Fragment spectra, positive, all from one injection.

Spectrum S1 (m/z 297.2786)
57.0707|78 (C4H9+);
69.0706|67 (C5H9+);
71.0862|52 (C5H11+);
83.0860|67 (C6H11+);
95.0859|100 (C7H11+);
97.1015|43 (C7H13+);
109.1013|86 (C8H13+);
183.1741|49 (C12H23O+);
279.2312|63;
283.0299|45
Interpretation: Ion formula C19H37O2+; adduct and structure open. (p = 1.00). Elutes at 8.9 min. Energy setting: 30.

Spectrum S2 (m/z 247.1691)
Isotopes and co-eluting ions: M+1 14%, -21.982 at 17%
57.0707|25 (C4H9+);
89.0601|23;
95.0859|23 (C7H11+);
119.0491|26 (C8H7O+);
121.1013|24 (C9H13+);
135.1166|23 (C10H15+);
149.1322|20 (C11H17+ (C5H6O2 lost));
163.1480|18 (C12H19+ (C4H4O2 lost));
245.2258|19;
247.1687|100 (precursor)
Interpretation: Ion formula C16H23O2+; adduct and structure open. (p = 0.99). Elutes at 9.0 min. Energy setting: 30.

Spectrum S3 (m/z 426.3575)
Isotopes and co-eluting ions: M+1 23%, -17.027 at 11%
57.0707|13 (C4H9+);
60.0816|13 (C3H10N+);
71.0862|12 (C5H11+);
73.0655|8 (C4H9O+);
85.0289|100 (C4H5O2+);
85.1017|8 (C6H13+);
89.0602|27;
133.0860|8;
354.3358|7;
426.3575|17 (precursor)
Interpretation: Level 3: CAR 18:1 | C25H47NO4 | [M+H]+. Elutes at 9.0 min. Energy setting: 30.

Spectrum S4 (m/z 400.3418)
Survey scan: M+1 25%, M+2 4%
57.0707|6 (C4H9+);
60.0816|14 (C3H10N+);
85.0289|100 (C4H5O2+);
109.0263|6;
119.0492|9 (C8H7O+);
159.0085|67;
160.0120|5;
313.1801|21;
341.2675|6;
400.3414|26 (precursor)
Interpretation: acylcarnitine; CAR 16:0; C23H45NO4; [M+H]+. Branching and the place of the chain on the backbone are not determined. Elutes at 9.1 min. Energy setting: 30.

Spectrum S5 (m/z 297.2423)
57.0707|96 (C4H9+);
69.0706|100 (C5H9+);
81.0704|51 (C6H9+);
83.0860|70 (C6H11+);
95.0859|99 (C7H11+);
97.1015|64 (C7H13+);
109.1014|100 (C8H13+);
111.1170|59 (C8H15+);
123.1168|59;
283.0299|74
Interpretation: Ion formula C18H33O3+; adduct and structure open. (p = 0.99). Elutes at 9.1 min. Energy setting: 30.

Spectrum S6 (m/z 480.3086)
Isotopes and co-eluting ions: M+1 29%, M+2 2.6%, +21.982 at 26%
57.0707|9 (C4H9+);
69.0705|11 (C5H9+);
81.0704|9 (C6H9+);
83.0860|12 (C6H11+);
95.0858|13 (C7H11+);
97.1015|10 (C7H13+);
121.1013|8 (C9H13+);
135.1166|8 (C10H15+);
339.2886|100;
340.2920|28
Interpretation: LPE 18:1, C23H46NO7P, [M+H]+; lysophosphatidylethanolamine by its class-specific fragments. Elutes at 9.1 min. Energy setting: 30.

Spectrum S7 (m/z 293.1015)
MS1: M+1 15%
57.0707|11 (C4H9+);
69.0342|10 (C4H5O+);
83.0496|18 (C5H7O+);
105.0007|15;
109.1013|8 (C8H13+);
111.0442|23 (C6H7O2+);
119.0492|100 (C8H7O+);
120.0524|8;
123.1168|5;
209.1299|7
Interpretation: Ion formula C15H17O6+; adduct and structure open. (p = 0.92). Elutes at 9.2 min. Energy setting: 30.

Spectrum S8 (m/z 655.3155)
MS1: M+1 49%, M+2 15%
83.0496|52 (C5H7O+);
119.0493|28 (C8H7O+);
181.0258|27 (C4H6FN2O5+);
313.1192|71;
369.1820|61;
509.1485|30 (C27H24FNO8+•);
543.1899|100 (C26H28FN4O8+);
544.1929|27;
565.2107|92 (C31H32FNO8+•);
599.2527|47 (C30H36FN4O8+ (C4H8 lost))
Interpretation: Formula only (level 4): C34H43FN4O8, [M+H]+. Elutes at 9.2 min. Energy setting: 30.

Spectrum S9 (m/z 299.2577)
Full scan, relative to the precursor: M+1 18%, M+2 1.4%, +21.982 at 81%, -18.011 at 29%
57.0707|100 (C4H9+);
69.0706|93 (C5H9+);
71.0862|39 (C5H11+);
81.0704|61 (C6H9+);
83.0860|100 (C6H11+);
95.0859|96 (C7H11+);
97.1014|87 (C7H13+);
109.1013|73 (C8H13+);
111.1170|61 (C8H15+);
123.1167|60
Interpretation: C18H35O3+; most likely C18H34O3 as [M+H]+. No structure assigned. (p = 0.95). Elutes at 9.2 min. Energy setting: 30.

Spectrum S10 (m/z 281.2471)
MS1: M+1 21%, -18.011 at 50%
57.0707|100 (C4H9+);
67.0549|40 (C5H7+);
69.0706|100 (C5H9+);
71.0862|70 (C5H11+);
81.0704|79 (C6H9+);
83.0860|89 (C6H11+);
95.0859|92 (C7H11+);
97.1015|79 (C7H13+);
99.0807|44 (C6H11O+);
109.1013|67 (C8H13+)
Interpretation: Ion formula C18H33O2+; adduct and structure open. Likely class: Fatty Acyls. (p = 1.00). Elutes at 9.2 min. Energy setting: 30.

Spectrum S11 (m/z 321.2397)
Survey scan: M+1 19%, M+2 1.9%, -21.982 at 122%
57.0707|11 (C4H9+);
69.0706|4 (C5H9+);
71.0862|7 (C5H11+);
85.1016|5 (C6H13+);
89.0601|23;
109.1013|7 (C8H13+);
119.0855|6 (C9H11+);
123.1168|4;
299.0614|8;
321.2393|100 (precursor)
Interpretation: C18H34NaO3+; most likely C18H34O3 as [M+Na]+. No structure assigned. This ion alone may not settle the call. (p = 0.91). Elutes at 9.2 min. Energy setting: 30.

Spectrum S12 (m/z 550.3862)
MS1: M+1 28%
59.0612|6;
60.0816|13 (C3H10N+);
86.0969|9 (C5H12N+);
104.1072|78 (C5H14NO+);
105.0701|11 (C8H9+);
105.1105|5;
119.0491|7 (C8H7O+);
184.0731|100 (C5H15NO4P+);
185.0762|7;
532.3751|5
Interpretation: [M+H]+ of LPC 20:1, C28H56NO7P (rule-based lipid annotation). The chain is known only by its carbons and double bonds. Elutes at 9.2 min. Energy setting: 30.

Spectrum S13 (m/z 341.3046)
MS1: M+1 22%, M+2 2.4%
57.0707|56 (C4H9+);
69.0706|89 (C5H9+);
81.0704|51 (C6H9+);
83.0861|93 (C6H11+);
95.0859|64 (C7H11+);
97.1015|100 (C7H13+);
109.1014|61 (C8H13+);
111.1170|63 (C8H15+);
123.1169|40;
299.2574|46
Interpretation: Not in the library, but it fragments like FA 22:1 offset by +1.9793 = +O -CH2. That gives C21H40O3 ([M+H]+). The formula is firmer than the structure. Elutes at 9.3 min. Energy setting: 30.

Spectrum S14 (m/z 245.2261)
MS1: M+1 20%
95.0858|23 (C7H11+);
119.0492|23;
119.0855|30 (C9H11+);
121.1012|29 (C9H13+);
133.1010|35 (C10H13+);
147.1166|30 (C11H15+ (C7H14 lost));
149.1323|23 (C11H17+ (C7H12 lost));
161.1322|26 (C12H17+ (C6H12 lost));
175.1480|22 (C13H19+ (C5H10 lost));
245.2259|100 (precursor)
Interpretation: Ion formula C18H29+; adduct and structure open. (p = 1.00). Elutes at 9.3 min. Energy setting: 30.

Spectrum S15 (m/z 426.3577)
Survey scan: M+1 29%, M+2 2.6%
57.0707|3;
60.0816|14 (C3H10N+);
71.0862|3;
83.0860|2;
85.0289|100 (C4H5O2+);
86.0323|5;
89.0603|2;
144.1018|3;
367.2841|2;
426.3571|23 (precursor)
Interpretation: Ion formula C25H48NO4+; adduct and structure open. Likely class: Fatty Acyls. (p = 1.00). Elutes at 9.4 min. Energy setting: 30.

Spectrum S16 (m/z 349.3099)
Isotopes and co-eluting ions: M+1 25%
57.0707|64 (C4H9+);
69.0706|66 (C5H9+);
71.0863|39 (C5H11+);
81.0704|33 (C6H9+);
83.0861|52 (C6H11+);
95.0859|48 (C7H11+);
97.0652|40 (C6H9O+);
109.1014|100 (C8H13+);
111.1170|37 (C8H15+);
123.1168|63
Interpretation: Ion formula C23H41O2+; adduct and structure open. (p = 0.99). Elutes at 9.5 min. Energy setting: 30.

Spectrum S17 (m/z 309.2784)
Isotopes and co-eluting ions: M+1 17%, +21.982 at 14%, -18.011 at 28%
57.0707|31 (C4H9+);
69.0706|48 (C5H9+);
71.0862|41 (C5H11+);
83.0861|38 (C6H11+);
85.0653|33 (C5H9O+);
95.0859|39 (C7H11+);
97.1015|25 (C7H13+);
109.1014|100 (C8H13+);
119.0492|93;
123.1169|48
Interpretation: Ion formula C20H37O2+; adduct and structure open. (p = 1.00). Elutes at 9.5 min. Energy setting: 30.

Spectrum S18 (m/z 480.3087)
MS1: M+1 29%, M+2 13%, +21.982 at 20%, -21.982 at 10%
86.0969|13 (C5H12N+);
104.1073|100 (C5H14NO+);
124.9999|6 (C2H6O4P+);
133.0857|3;
181.0256|5 (C5H10O5P+);
184.0731|18 (C5H15NO4P+);
195.1377|4;
240.0991|6 (C8H19NO5P+);
339.2886|20;
340.2926|6
Interpretation: Ion formula C23H47NO7P+; adduct and structure open. (p = 1.00). Elutes at 9.6 min. Energy setting: 30.

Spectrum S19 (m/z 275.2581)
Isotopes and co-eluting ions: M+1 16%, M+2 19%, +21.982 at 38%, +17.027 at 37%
57.0707|51 (C4H9+);
71.0862|44 (C5H11+);
73.0655|100 (C4H9O+);
83.0860|7 (C6H11+);
85.1017|41 (C6H13+);
89.0602|49;
109.1013|8 (C8H13+);
117.0911|34 (C6H13O2+);
123.1169|9;
135.1013|14 (C6H15O3+)
Interpretation: C16H35O3+; most likely C16H34O3 as [M+H]+. No structure assigned. Likely class: Organooxygen compounds. (p = 0.99). Elutes at 9.6 min. Energy setting: 30.
Chance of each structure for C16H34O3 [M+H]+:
- 0.13 1-[2-(2-ethoxyethoxy)ethoxy]decane, CCCCCCCCCCOCCOCCOCC (in silico)
- 0.87 something else

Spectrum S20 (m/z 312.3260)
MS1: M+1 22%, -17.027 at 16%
69.0706|71 (C5H9+);
83.0861|48 (C6H11+);
91.0546|26;
95.0859|44 (C7H11+);
97.1015|38 (C7H13+);
109.1014|73 (C8H13+);
111.1170|33 (C8H15+);
123.1169|44;
151.1479|29 (C11H19+);
312.3253|100 (precursor)
Interpretation: Ion formula C20H42NO+; adduct and structure open. (p = 0.97). Elutes at 9.7 min. Energy setting: 30.

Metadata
Sample origin: Cricetulus griseus
Instrument: Thermo Q Exactive Orbitrap
Extract: acidified chloroform/methanol (1:2)
Material: Golgi membrane from CHO cells
Sample metadata: chromatography: Reversed phase; ACQUITY BEH C8 column (2.1 × 100 mm, 1.7 µm); Golgi membrane sample
Study: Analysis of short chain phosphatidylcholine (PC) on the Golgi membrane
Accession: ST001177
